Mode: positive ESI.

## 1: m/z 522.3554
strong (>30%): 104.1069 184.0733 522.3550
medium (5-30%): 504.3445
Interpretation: Ion formula C26H53NO7P+; adduct and structure open. Class: Glycerophospholipids. Confidence 1.00. Elutes at 288 s. Energy setting: 23.
Annotated peaks: 522.3550 = precursor; 504.3445 = C26H51NO6P+ (H2O lost); 184.0733 = C5H15NO4P+; 104.1069 = C5H14NO+

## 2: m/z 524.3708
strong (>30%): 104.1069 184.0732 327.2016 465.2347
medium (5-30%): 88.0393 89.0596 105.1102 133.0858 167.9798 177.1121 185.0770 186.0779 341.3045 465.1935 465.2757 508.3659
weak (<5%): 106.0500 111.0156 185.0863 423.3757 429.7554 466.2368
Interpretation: Lipid: LPC 18:0 (C26H54NO7P, [M+H]+). Elutes at 305 s. Energy setting: 23.
Annotated peaks: 341.3045 = C21H41O3+ (C5H14NO4P lost); 184.0732 = C5H15NO4P+; 104.1069 = C5H14NO+; 88.0393 = C3H6NO2+

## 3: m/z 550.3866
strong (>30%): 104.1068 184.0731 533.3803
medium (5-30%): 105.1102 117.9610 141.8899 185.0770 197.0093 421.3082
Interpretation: lysophosphatidylcholine; LPC 20:1; C28H56NO7P; [M+H]+. Double-bond position and branching are not determined. Elutes at 313 s. Energy setting: 23.
Annotated peaks: 421.3082 = C22H46O5P+ (C6H11NO2 lost); 184.0731 = C5H15NO4P+; 104.1068 = C5H14NO+

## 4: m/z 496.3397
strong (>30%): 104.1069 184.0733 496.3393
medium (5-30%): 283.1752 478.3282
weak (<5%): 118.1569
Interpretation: lysophosphatidylcholine; LPC 16:0; C24H50NO7P; [M+H]+. Elutes at 297 s. Energy setting: 23.
Annotated peaks: 496.3393 = precursor; 478.3282 = C24H49NO6P+ (H2O lost); 184.0733 = C5H15NO4P+; 104.1069 = C5H14NO+

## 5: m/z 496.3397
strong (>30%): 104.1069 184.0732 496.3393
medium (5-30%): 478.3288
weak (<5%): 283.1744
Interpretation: Fragments are those of a lysophosphatidylcholine. Mass fits LPC 16:0, C24H50NO7P, as [M+H]+. Elutes at 286 s. Energy setting: 23.
Annotated peaks: 496.3393 = precursor; 478.3288 = C24H49NO6P+ (H2O lost); 184.0732 = C5H15NO4P+; 104.1069 = C5H14NO+

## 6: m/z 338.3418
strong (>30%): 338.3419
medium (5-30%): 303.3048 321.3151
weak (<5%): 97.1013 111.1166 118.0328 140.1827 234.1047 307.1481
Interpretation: Ion formula C22H44NO+; adduct and structure open. Confidence 1.00. Elutes at 324 s. Energy setting: 23.
Annotated peaks: 338.3419 = precursor; 321.3151 = C22H41O+ (NH3 lost); 303.3048 = C22H39+ (H2O + NH3 lost); 111.1166 = C8H15+; 97.1013 = C7H13+

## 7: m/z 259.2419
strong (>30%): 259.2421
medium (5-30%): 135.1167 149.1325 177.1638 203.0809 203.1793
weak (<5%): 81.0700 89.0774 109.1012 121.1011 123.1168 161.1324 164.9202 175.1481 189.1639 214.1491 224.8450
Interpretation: Ion formula C19H31+; adduct and structure open. Confidence 1.00. Elutes at 306 s. Energy setting: 23.
Annotated peaks: 259.2421 = precursor; 203.1793 = C15H23+ (C4H8 lost); 189.1639 = C14H21+ (C5H10 lost); 177.1638 = C13H21+ (C6H10 lost); 175.1481 = C13H19+ (C6H12 lost); 161.1324 = C12H17+ (C7H14 lost); 149.1325 = C11H17+ (C8H14 lost); 135.1167 = C10H15+ (C9H16 lost); 123.1168 = C9H15+ (C10H16 lost); 121.1011 = C9H13+ (C10H18 lost); 109.1012 = C8H13+ (C11H18 lost); 81.0700 = C6H9+ (C13H22 lost)

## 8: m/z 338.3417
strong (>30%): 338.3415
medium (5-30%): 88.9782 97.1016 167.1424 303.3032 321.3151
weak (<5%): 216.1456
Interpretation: Ion formula C22H44NO+; adduct and structure open. Confidence 0.99. Elutes at 292 s. Energy setting: 23.
Annotated peaks: 338.3415 = precursor; 321.3151 = C22H41O+ (NH3 lost); 167.1424 = C11H19O+ (C11H25N lost); 97.1016 = C7H13+

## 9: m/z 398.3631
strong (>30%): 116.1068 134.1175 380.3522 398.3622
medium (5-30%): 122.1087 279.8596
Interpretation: C24H48NO3+; most likely C24H47NO3 as [M+H]+. No structure assigned. Class: Fatty Acyls. Confidence 0.88. Elutes at 291 s. Energy setting: 23.
Annotated peaks: 398.3622 = precursor; 380.3522 = C24H46NO2+ (H2O lost); 134.1175 = C6H16NO2+; 116.1068 = C6H14NO+

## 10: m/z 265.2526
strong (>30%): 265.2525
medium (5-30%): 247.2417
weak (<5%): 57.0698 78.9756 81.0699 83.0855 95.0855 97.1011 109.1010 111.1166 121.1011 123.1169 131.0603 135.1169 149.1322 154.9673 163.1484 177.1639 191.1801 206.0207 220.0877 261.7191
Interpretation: Ion formula C18H33O+; adduct and structure open. Class: Fatty Acyls. Confidence 1.00. Elutes at 322 s. Energy setting: 23.
Annotated peaks: 265.2525 = precursor; 247.2417 = C18H31+ (H2O lost); 191.1801 = C14H23+ (C4H10O lost); 177.1639 = C13H21+ (C5H12O lost); 163.1484 = C12H19+ (C6H14O lost); 149.1322 = C11H17+ (C7H16O lost); 135.1169 = C10H15+ (C8H18O lost); 123.1169 = C9H15+ (C9H18O lost); 121.1011 = C9H13+ (C9H20O lost); 111.1166 = C8H15+ (C10H18O lost); 109.1010 = C8H13+ (C10H20O lost); 97.1011 = C7H13+ (C11H20O lost); 95.0855 = C7H11+ (C11H22O lost); 83.0855 = C6H11+ (C12H22O lost); 81.0699 = C6H9+ (C12H24O lost); 57.0698 = C4H9+

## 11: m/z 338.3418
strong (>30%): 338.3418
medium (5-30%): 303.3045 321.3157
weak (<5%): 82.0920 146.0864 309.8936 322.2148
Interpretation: Ion formula C22H44NO+; adduct and structure open. Confidence 0.99. Elutes at 303 s. Energy setting: 23.
Annotated peaks: 338.3418 = precursor; 321.3157 = C22H41O+ (NH3 lost); 303.3045 = C22H39+ (H2O + NH3 lost)

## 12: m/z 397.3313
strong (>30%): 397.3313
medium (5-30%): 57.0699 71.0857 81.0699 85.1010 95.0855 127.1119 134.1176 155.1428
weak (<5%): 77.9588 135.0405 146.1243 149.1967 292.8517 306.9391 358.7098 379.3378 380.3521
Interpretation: Ion formula C24H45O4+; adduct and structure open. Confidence 0.90. Elutes at 318 s. Energy setting: 23.
Annotated peaks: 397.3313 = precursor; 155.1428 = C10H19O+; 127.1119 = C8H15O+; 95.0855 = C7H11+; 85.1010 = C6H13+; 81.0699 = C6H9+; 71.0857 = C5H11+; 57.0699 = C4H9+

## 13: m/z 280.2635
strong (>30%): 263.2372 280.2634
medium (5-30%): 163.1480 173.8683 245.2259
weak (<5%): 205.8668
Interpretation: Ion formula C18H34NO+; adduct and structure open. Possibly formed in the source. Confidence 1.00. Elutes at 299 s. Energy setting: 23.
Annotated peaks: 280.2634 = precursor; 263.2372 = C18H31O+ (NH3 lost); 245.2259 = C18H29+ (H2O + NH3 lost); 163.1480 = C12H19+ (C6H15NO lost)

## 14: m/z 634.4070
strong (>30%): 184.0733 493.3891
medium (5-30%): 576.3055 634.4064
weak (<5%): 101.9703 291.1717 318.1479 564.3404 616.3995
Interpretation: Ion formula C32H61NO9P+; adduct and structure open. Class: Glycerophospholipids. Confidence 0.98. Elutes at 301 s. Energy setting: 23.
Annotated peaks: 634.4064 = precursor; 493.3891 = C30H53O5+ (C2H8NO4P lost); 318.1479 = C21H20NO2+; 291.1717 = C14H28O4P+; 184.0733 = C5H15NO4P+

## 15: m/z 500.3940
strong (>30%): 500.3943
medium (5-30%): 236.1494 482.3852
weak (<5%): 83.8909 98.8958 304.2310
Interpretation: Ion formula C28H54NO6+; adduct and structure open. Confidence 0.91. Elutes at 291 s. Energy setting: 23.
Annotated peaks: 500.3943 = precursor; 482.3852 = C28H52NO5+ (H2O lost); 236.1494 = C10H22NO5+

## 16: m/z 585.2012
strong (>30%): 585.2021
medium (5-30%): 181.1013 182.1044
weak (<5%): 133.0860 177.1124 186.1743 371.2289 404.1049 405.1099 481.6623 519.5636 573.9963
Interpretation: Unknown. Elutes at 314 s. Energy setting: 23.

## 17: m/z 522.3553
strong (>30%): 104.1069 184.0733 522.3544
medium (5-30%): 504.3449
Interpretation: Ion formula C26H53NO7P+; adduct and structure open. Class: Glycerophospholipids. Confidence 1.00. Elutes at 298 s. Energy setting: 23.
Annotated peaks: 522.3544 = precursor; 504.3449 = C26H51NO6P+ (H2O lost); 184.0733 = C5H15NO4P+; 104.1069 = C5H14NO+

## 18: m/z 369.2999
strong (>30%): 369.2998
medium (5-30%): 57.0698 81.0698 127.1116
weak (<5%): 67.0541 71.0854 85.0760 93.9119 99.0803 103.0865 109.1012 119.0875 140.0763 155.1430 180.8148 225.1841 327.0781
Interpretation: Ion formula C22H41O4+; adduct and structure open. Class: Fatty Acyls. Confidence 1.00. Elutes at 315 s. Energy setting: 23.
Annotated peaks: 369.2998 = precursor; 155.1430 = C10H19O+; 127.1116 = C8H15O+; 109.1012 = C8H13+; 99.0803 = C6H11O+; 81.0698 = C6H9+; 71.0854 = C5H11+; 67.0541 = C5H7+; 57.0698 = C4H9+

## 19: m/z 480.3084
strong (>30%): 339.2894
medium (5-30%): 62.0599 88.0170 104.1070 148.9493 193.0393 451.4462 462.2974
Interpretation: Fragments are those of a lysophosphatidylethanolamine. Mass fits LPE 18:1, C23H46NO7P, as [M+H]+. Elutes at 290 s. Energy setting: 23.
Annotated peaks: 462.2974 = C23H45NO6P+ (H2O lost); 339.2894 = C21H39O3+ (C2H8NO4P lost); 62.0599 = C2H8NO+

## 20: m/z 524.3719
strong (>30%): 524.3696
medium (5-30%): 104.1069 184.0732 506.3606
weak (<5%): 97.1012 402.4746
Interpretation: Lipid: LPC 18:0 (C26H54NO7P, [M+H]+). Elutes at 327 s. Energy setting: 23.
Annotated peaks: 524.3696 = precursor; 506.3606 = C26H53NO6P+ (H2O lost); 184.0732 = C5H15NO4P+; 104.1069 = C5H14NO+; 97.1012 = C7H13+

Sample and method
Species: Homo sapiens
MS platform: Thermo Orbitrap Exploris 240
Study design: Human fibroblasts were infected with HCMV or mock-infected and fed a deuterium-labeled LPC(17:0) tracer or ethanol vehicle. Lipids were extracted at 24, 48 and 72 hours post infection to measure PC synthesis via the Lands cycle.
Material: cultured fibroblast cells
Strain: HFF-hTERT fibroblasts
Time: 24 hours post infection
Treatment: HCMV infection (TB40/E-GFP)
Data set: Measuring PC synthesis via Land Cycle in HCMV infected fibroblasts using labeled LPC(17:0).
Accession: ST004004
